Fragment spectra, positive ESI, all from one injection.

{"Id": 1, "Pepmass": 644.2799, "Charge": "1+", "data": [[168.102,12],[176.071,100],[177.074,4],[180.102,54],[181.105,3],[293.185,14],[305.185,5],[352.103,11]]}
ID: No annotation. tR 3.8 min.

{"Id": 2, "Pepmass": 429.2116, "Charge": "1+", "data": [[81.070,21,"C6H9+"],[85.029,24,"C4H5O2+"],[95.086,21,"C7H11+"],[107.085,20,"C8H11+"],[119.085,25,"C9H11+"],[123.117,22,"C9H15+"],[133.101,21,"C10H13+"],[137.096,26,"C9H13O+"],[145.101,27,"C11H13+"],[159.117,20,"C12H15+"],[175.148,23,"C13H19+"],[179.107,82,"C11H15O2+"],[189.163,20,"C14H21+"],[207.174,49,"C14H23O+"],[217.158,20,"C15H21O+"],[235.169,64,"C15H23O2+ (C6H10O7 lost)"],[253.142,37],[253.180,100,"C15H25O3+ (C6H8O6 lost)"]]}
ID: Ion C21H33O9+, likely [M+H]+ of C21H32O9; structure open. tR 3.8 min.

{"Id": 3, "Pepmass": 332.1882, "Charge": "1+", "data": [[81.070,30,"C6H9+"],[93.070,16,"C7H9+"],[95.086,30,"C7H11+"],[121.065,24,"C8H9O+"],[131.086,14,"C10H11+"],[135.080,19,"C9H11O+ (C7H19NO3S lost)"],[149.133,30,"C11H17+ (C5H13NO4S lost)"],[159.117,20,"C12H15+ (C4H15NO4S lost)"],[173.133,69,"C13H17+ (C3H13NO4S lost)"],[183.117,14,"C14H15+ (C2H15NO4S lost)"],[191.143,40,"C13H19O+ (C3H11NO3S lost)"],[201.127,45,"C14H17O+ (C2H13NO3S lost)"],[209.154,28,"C13H21O2+ (C3H9NO2S lost)"],[219.138,100,"C14H19O2+ (C2H11NO2S lost)"],[237.149,65,"C14H21O3+ (C2H9NOS lost)"],[255.159,78,"C14H23O4+ (C2H7NS lost)"],[315.162,34,"C16H27O4S+ (NH3 lost)"],[332.189,17,"C16H30NO4S+ precursor"]]}
ID: Ion formula C16H30NO4S+; adduct and structure open. tR 3.8 min.

{"Id": 4, "Pepmass": 347.2218, "Charge": "1+", "data": [[81.070,10,"C6H9+"],[93.070,12,"C7H9+"],[95.086,12,"C7H11+"],[107.085,10,"C8H11+"],[121.065,9,"C8H9O+"],[121.101,10,"C9H13+"],[135.117,8,"C10H15+"],[147.117,11,"C11H15+"],[149.133,45,"C11H17+ (C10H14O4 lost)"],[175.112,8,"C12H15O+ (C9H16O3 lost)"],[225.164,11,"C17H21+ (C4H10O4 lost)"],[243.174,18,"C17H23O+ (C4H8O3 lost)"],[269.191,12,"C19H25O+ (C2H6O3 lost)"],[293.190,8,"C21H25O+ (3 H2O lost)"],[299.200,10,"C20H27O2+ (CH4O2 lost)"],[311.200,20,"C21H27O2+ (2 H2O lost)"],[329.211,48,"C21H29O3+ (H2O lost)"],[347.222,100,"C21H31O4+ precursor"]]}
ID: Ion formula C21H31O4+; adduct and structure open. tR 3.8 min.

{"Id": 5, "Pepmass": 558.2896, "Charge": "1+", "data": [[85.029,9,"C4H5O2+"],[141.018,8,"C6H5O4+"],[149.133,10,"C11H17+"],[182.050,12],[194.049,7],[243.174,5,"C17H23O+"],[250.112,26],[269.189,9,"C19H25O+"],[271.205,7,"C19H27O+"],[293.190,7,"C21H25O+"],[299.200,10,"C20H27O2+"],[311.200,22],[317.211,6,"C20H29O3+"],[329.211,69,"C21H29O3+"],[330.214,6],[347.222,100,"C21H31O4+"],[348.225,10],[365.232,28,"C21H33O5+ (C6H11NO6 lost)"]]}
ID: Ion C27H44NO11+, likely [M+NH4]+ of C27H40O11; structure open. tR 3.8 min.
Possible structures for C27H40O11 [M+NH4]+ (probability): CC12CCC(OC3OC(C(=O)O)C(O)C(O)C3O)CC1CCC1C2C(=O)CC2(C)C1CCC2(O)C(=O)CO 0.30; CC12CCC(O)CC1CCC1C2C(=O)CC2(C)C1CCC2(O)C(=O)COC1OC(C(=O)O)C(O)C(O)C1O 0.19; something else 0.51

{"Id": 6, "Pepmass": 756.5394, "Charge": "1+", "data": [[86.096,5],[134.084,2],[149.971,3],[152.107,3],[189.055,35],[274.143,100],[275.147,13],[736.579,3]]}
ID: Unassigned. tR 3.9 min.

{"Id": 7, "Pepmass": 354.1006, "Charge": "1+", "data": [[69.070,3],[84.081,5,"C5H10N+"],[86.097,18,"C5H12N+"],[112.076,8,"C6H10NO+"],[123.044,8,"C7H7O2+"],[133.065,3],[137.083,2],[147.044,5,"C9H7O2+"],[151.099,3],[152.107,8,"C9H14NO+"],[161.060,9,"C10H9O2+ (C6H11NO4S lost)"],[171.044,5,"C11H7O2+ (C5H13NO4S lost)"],[189.055,77,"C11H9O3+ (C5H11NO3S lost)"],[190.058,4],[269.011,4],[274.144,100,"C16H20NO3+ (SO3 lost)"],[275.147,6],[354.101,36,"C16H20NO6S+ precursor"]]}
ID: Ion C16H20NO6S+, likely [M+H]+ of C16H19NO6S; structure open. tR 3.9 min.
Possible structures for C16H19NO6S [M+H]+ (probability): O=C(C=CC=Cc1ccc(O)c(OS(=O)(=O)O)c1)N1CCCCC1 (in silico) 0.08; O=C(C=CC=Cc1ccc(OS(=O)(=O)O)c(O)c1)N1CCCCC1 (in silico) 0.07; something else 0.85

{"Id": 8, "Pepmass": 274.1433, "Charge": "1+", "data": [[69.070,6,"C5H9+"],[84.081,5,"C5H10N+ (C11H10O3 lost)"],[86.096,18,"C5H12N+ (C11H8O3 lost)"],[112.076,9,"C6H10NO+ (C10H10O2 lost)"],[115.054,3],[123.044,13,"C7H7O2+ (C9H13NO lost)"],[133.065,4,"C9H9O+ (C7H11NO2 lost)"],[143.049,3],[147.044,9,"C9H7O2+ (C7H13NO lost)"],[151.099,3],[152.107,9,"C9H14NO+ (C7H6O2 lost)"],[161.060,10,"C10H9O2+ (C6H11NO lost)"],[171.044,7,"C11H7O2+ (C5H13NO lost)"],[189.055,100,"C11H9O3+ (C5H11N lost)"],[190.058,5],[238.217,3],[256.227,4],[274.143,96,"C16H20NO3+ precursor"]]}
ID: Ion formula C16H20NO3+; adduct and structure open. tR 3.9 min.

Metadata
Organism: Homo sapiens
Mass spectrometer: Q Exactive
Material: urine
Method: C18 RP-UHPLC, positive mode, Q Exactive
Title: IIN - Seed Urine Data
